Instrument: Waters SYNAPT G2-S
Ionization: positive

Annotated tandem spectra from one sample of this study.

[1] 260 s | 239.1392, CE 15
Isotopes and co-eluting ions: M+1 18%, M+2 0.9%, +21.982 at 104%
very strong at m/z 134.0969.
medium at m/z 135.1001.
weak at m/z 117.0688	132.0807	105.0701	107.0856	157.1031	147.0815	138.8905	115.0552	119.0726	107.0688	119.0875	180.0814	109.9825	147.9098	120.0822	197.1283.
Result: C12H19N2O3+; most likely C12H18N2O3 as [M+H]+. No structure assigned. Likely class: Carboxylic acids and derivatives.
Structure candidates for C12H18N2O3 [M+H]+, most likely first: 0.21 CC(=O)NC(CCCCn1cccc1)C(=O)O (in silico) | 0.79 none of these
Peaks: 105.0701 C8H9+ | 107.0856 C8H11+ | 115.0552 C9H7+ | 117.0688 C9H9+ | 132.0807 C9H10N+ | 134.0969 C9H12N+ | 147.0815 C10H11O+

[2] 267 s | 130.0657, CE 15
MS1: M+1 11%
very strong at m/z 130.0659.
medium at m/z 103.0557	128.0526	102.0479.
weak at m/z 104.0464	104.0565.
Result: Ion formula C9H8N+; adduct and structure open.
Peaks: 103.0557 C8H7+ | 130.0659 C9H8N+ (precursor)

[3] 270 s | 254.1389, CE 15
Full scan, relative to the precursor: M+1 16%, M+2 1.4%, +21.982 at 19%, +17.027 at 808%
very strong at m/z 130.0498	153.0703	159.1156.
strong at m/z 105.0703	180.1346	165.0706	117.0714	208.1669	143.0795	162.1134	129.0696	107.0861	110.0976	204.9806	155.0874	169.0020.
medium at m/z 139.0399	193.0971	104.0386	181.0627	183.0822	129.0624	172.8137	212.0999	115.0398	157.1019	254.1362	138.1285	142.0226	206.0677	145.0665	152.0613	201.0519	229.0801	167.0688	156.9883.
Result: Ion formula C13H20NO4+; adduct and structure open. This ion alone may not settle the call.
Peaks: 105.0703 C8H9+ | 107.0861 C8H11+ | 110.0976 C7H12N+ | 115.0398 C5H7O3+ | 117.0714 C9H9+ | 129.0696 C10H9+ | 130.0498 C5H8NO3+ | 138.1285 C9H16N+ | 139.0399 C7H7O3+ | 153.0703 C12H9+ | 157.1019 C12H13+ | 159.1156 C12H15+ | 162.1134 C7H16NO3+ | 165.0706 C13H9+ | 183.0822 C13H11O+ | 254.1362 C13H20NO4+ (precursor)

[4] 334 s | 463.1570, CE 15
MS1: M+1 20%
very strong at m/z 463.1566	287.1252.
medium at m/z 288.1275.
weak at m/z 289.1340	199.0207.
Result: C21H28NaO10+; most likely C21H28O10 as [M+Na]+. No structure assigned.
Structure candidates for C21H28O10 [M+Na]+, most likely first: 0.44 gamma-CEHC glucuronide, Cc1c(OC2OC(C(=O)O)C(O)C(O)C2O)cc2c(c1C)OC(C)(CCC(=O)O)CC2 | 0.56 none of these
Peaks: 287.1252 C15H20NaO4+ | 463.1566 C21H28NaO10+ (precursor)

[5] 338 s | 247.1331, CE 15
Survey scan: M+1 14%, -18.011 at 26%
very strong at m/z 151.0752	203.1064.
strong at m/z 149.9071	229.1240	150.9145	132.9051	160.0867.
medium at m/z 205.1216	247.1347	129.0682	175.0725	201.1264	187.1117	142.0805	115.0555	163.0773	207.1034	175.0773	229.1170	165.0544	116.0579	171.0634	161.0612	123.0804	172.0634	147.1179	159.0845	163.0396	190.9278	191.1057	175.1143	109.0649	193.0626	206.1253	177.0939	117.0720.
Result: Ion formula C15H19O3+; adduct and structure open.
Peaks: 109.0649 C7H9O+ | 115.0555 C9H7+ | 123.0804 C8H11O+ | 147.1179 C11H15+ | 151.0752 C9H11O2+ | 161.0612 C10H9O2+ | 163.0396 C9H7O3+ | 165.0544 C9H9O3+ | 187.1117 C13H15O+ | 191.1057 C12H15O2+ | 201.1264 C14H17O+ | 203.1064 C13H15O2+ | 205.1216 C13H17O2+ | 207.1034 C12H15O3+ | 229.1240 C15H17O2+ | 247.1347 C15H19O3+ (precursor)

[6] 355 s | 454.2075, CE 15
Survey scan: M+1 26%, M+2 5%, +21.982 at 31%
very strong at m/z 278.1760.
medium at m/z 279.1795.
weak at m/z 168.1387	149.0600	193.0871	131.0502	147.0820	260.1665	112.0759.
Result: C22H32NO9+; most likely C22H31NO9 as [M+H]+. No structure assigned. Likely class: Organooxygen compounds.
Structure candidates for C22H31NO9 [M+H]+, most likely first: 0.08 O=C(O)C1OC(Oc2cc(CCCCC(=O)N3CCCCC3)ccc2O)C(O)C(O)C1O (in silico) | 0.08 O=C(O)C1OC(Oc2ccc(CCCCC(=O)N3CCCCC3)cc2O)C(O)C(O)C1O (in silico) | 0.84 none of these
Peaks: 168.1387 C10H18NO+ | 278.1760 C16H24NO3+

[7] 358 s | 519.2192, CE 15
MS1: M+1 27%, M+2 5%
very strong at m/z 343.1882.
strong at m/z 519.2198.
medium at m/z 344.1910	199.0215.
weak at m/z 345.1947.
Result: C25H36NaO10+; most likely C25H36O10 as [M+Na]+. No structure assigned.
Peaks: 199.0215 C6H8NaO6+ | 343.1882 C19H28NaO4+ | 519.2198 C25H36NaO10+ (precursor)

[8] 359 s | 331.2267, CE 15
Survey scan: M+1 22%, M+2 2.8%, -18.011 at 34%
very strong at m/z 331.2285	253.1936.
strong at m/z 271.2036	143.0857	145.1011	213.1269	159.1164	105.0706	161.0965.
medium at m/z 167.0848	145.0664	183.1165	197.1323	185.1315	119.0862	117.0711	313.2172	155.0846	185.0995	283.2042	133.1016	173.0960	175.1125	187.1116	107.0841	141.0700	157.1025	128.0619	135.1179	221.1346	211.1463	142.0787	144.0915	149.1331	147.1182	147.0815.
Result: Ion formula C21H31O3+; adduct and structure open.
Peaks: 105.0706 C8H9+ | 117.0711 C9H9+ | 119.0862 C9H11+ | 133.1016 C10H13+ | 135.1179 C10H15+ | 141.0700 C11H9+ | 143.0857 C11H11+ | 145.1011 C11H13+ | 147.0815 C10H11O+ | 147.1182 C11H15+ | 149.1331 C11H17+ | 155.0846 C12H11+ | 157.1025 C12H13+ | 159.1164 C12H15+ | 161.0965 C11H13O+ | 167.0848 C13H11+ | 173.0960 C12H13O+ | 175.1125 C12H15O+ | 183.1165 C14H15+ | 185.1315 C14H17+ | 187.1116 C13H15O+ | 197.1323 C15H17+ | 213.1269 C15H17O+ | 253.1936 C19H25+ | 271.2036 C19H27O+ | 283.2042 C20H27O+ | 313.2172 C21H29O2+ | 331.2285 C21H31O3+ (precursor)

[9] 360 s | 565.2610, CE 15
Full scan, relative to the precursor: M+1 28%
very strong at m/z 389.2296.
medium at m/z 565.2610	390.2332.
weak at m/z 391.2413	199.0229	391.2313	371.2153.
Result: C27H42NaO11+; most likely C27H42O11 as [M+Na]+. No structure assigned. Likely class: Steroids and steroid derivatives.
Structure candidates for C27H42O11 [M+Na]+, most likely first: 0.21 Cortolone-3-glucuronide, CC12CC(OC3OC(C(=O)O)C(O)C(O)C3O)CCC1CCC1C2C(=O)CC2(C)C1CCC2(O)C(O)CO | 0.11 CC12CCC(O)CC1CCC1C2C(O)CC2(C)C1CCC2(O)C(=O)COC1OC(C(=O)O)C(O)C(O)C1O | 0.08 CC12CCC(OC3OC(C(=O)O)C(O)C(O)C3O)CC1CCC1C2C(O)CC2(C)C1CCC2(O)C(=O)CO | 0.05 CC12CC(=O)C(OC3OC(C(=O)O)C(O)C(O)C3O)CC1CCC1C2C(O)CC2(C)C1CCC2(O)CCO | 0.55 none of these
Peaks: 389.2296 C21H34NaO5+ | 565.2610 C27H42NaO11+ (precursor)

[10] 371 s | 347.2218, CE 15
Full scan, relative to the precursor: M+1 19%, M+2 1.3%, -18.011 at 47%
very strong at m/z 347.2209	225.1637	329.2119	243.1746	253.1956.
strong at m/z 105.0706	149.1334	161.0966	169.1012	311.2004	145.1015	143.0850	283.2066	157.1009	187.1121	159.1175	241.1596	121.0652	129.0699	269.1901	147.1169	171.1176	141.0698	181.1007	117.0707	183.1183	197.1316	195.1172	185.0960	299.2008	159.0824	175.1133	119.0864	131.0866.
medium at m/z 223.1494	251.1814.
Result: Ion formula C21H31O4+; adduct and structure open.
Peaks: 105.0706 C8H9+ | 117.0707 C9H9+ | 119.0864 C9H11+ | 121.0652 C8H9O+ | 129.0699 C10H9+ | 131.0866 C10H11+ | 141.0698 C11H9+ | 143.0850 C11H11+ | 145.1015 C11H13+ | 147.1169 C11H15+ | 149.1334 C11H17+ | 157.1009 C12H13+ | 159.1175 C12H15+ | 161.0966 C11H13O+ | 169.1012 C13H13+ | 171.1176 C13H15+ | 175.1133 C12H15O+ | 181.1007 C14H13+ | 183.1183 C14H15+ | 185.0960 C13H13O+ | 187.1121 C13H15O+ | 197.1316 C15H17+ | 225.1637 C17H21+ | 241.1596 C17H21O+ | 243.1746 C17H23O+ | 251.1814 C19H23+ | 253.1956 C19H25+ | 269.1901 C19H25O+ | 283.2066 C20H27O+ | 299.2008 C20H27O2+ | 311.2004 C21H27O2+ | 329.2119 C21H29O3+ | 347.2209 C21H31O4+ (precursor)

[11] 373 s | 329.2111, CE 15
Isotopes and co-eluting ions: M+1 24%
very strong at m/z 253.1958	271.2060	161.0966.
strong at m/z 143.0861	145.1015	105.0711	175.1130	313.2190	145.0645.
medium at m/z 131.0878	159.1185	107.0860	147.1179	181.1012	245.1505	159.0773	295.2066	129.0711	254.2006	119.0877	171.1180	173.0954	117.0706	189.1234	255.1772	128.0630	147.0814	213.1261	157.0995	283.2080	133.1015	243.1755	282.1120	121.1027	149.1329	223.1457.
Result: Ion formula C21H29O3+; adduct and structure open.
Peaks: 105.0711 C8H9+ | 107.0860 C8H11+ | 117.0706 C9H9+ | 121.1027 C9H13+ | 129.0711 C10H9+ | 133.1015 C10H13+ | 143.0861 C11H11+ | 145.0645 C10H9O+ | 145.1015 C11H13+ | 147.0814 C10H11O+ | 147.1179 C11H15+ | 149.1329 C11H17+ | 161.0966 C11H13O+ | 171.1180 C13H15+ | 173.0954 C12H13O+ | 175.1130 C12H15O+ | 181.1012 C14H13+ | 213.1261 C15H17O+ | 243.1755 C17H23O+ | 253.1958 C19H25+ | 271.2060 C19H27O+ | 283.2080 C20H27O+

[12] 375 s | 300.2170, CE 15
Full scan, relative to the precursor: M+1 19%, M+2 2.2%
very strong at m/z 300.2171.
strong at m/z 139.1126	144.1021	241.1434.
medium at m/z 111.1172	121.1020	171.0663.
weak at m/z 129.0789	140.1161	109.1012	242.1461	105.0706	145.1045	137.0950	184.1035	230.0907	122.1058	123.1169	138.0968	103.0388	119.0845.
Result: Ion formula C16H30NO4+; adduct and structure open. Likely class: Fatty Acyls.
Peaks: 105.0706 C8H9+ | 109.1012 C8H13+ | 111.1172 C8H15+ | 121.1020 C9H13+ | 139.1126 C9H15O+ | 144.1021 C7H14NO2+ | 171.0663 C8H11O4+ | 241.1434 C13H21O4+ | 300.2171 C16H30NO4+ (precursor)

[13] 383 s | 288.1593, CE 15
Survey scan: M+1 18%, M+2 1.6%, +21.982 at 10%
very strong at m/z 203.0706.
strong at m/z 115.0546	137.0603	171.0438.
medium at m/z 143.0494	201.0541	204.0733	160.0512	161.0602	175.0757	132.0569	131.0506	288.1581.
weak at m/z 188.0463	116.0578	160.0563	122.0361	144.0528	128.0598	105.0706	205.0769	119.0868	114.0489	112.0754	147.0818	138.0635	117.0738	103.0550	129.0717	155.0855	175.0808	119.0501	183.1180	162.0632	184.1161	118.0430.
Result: Ion formula C17H22NO3+; adduct and structure open. Likely class: Phenols.
Peaks: 103.0550 C8H7+ | 105.0706 C8H9+ | 112.0754 C6H10NO+ | 115.0546 C9H7+ | 119.0868 C9H11+ | 131.0506 C9H7O+ | 137.0603 C8H9O2+ | 143.0494 C10H7O+ | 147.0818 C10H11O+ | 155.0855 C12H11+ | 161.0602 C10H9O2+ | 171.0438 C11H7O2+ | 175.0757 C11H11O2+ | 201.0541 C12H9O3+ | 203.0706 C12H11O3+ | 288.1581 C17H22NO3+ (precursor)

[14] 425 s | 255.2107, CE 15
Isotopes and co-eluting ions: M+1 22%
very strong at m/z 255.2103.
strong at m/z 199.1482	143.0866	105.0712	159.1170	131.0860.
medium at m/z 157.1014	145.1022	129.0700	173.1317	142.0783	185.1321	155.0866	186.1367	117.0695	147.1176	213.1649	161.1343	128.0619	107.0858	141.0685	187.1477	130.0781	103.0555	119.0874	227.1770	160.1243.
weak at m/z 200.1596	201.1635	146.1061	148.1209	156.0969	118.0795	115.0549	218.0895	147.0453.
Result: Ion formula C19H27+; adduct and structure open.
Peaks: 103.0555 C8H7+ | 105.0712 C8H9+ | 107.0858 C8H11+ | 115.0549 C9H7+ | 117.0695 C9H9+ | 129.0700 C10H9+ | 131.0860 C10H11+ | 143.0866 C11H11+ | 145.1022 C11H13+ | 147.1176 C11H15+ | 155.0866 C12H11+ | 157.1014 C12H13+ | 159.1170 C12H15+ | 173.1317 C13H17+ | 185.1321 C14H17+ | 187.1477 C14H19+ | 199.1482 C15H19+ | 201.1635 C15H21+ | 213.1649 C16H21+ | 255.2103 C19H27+ (precursor)
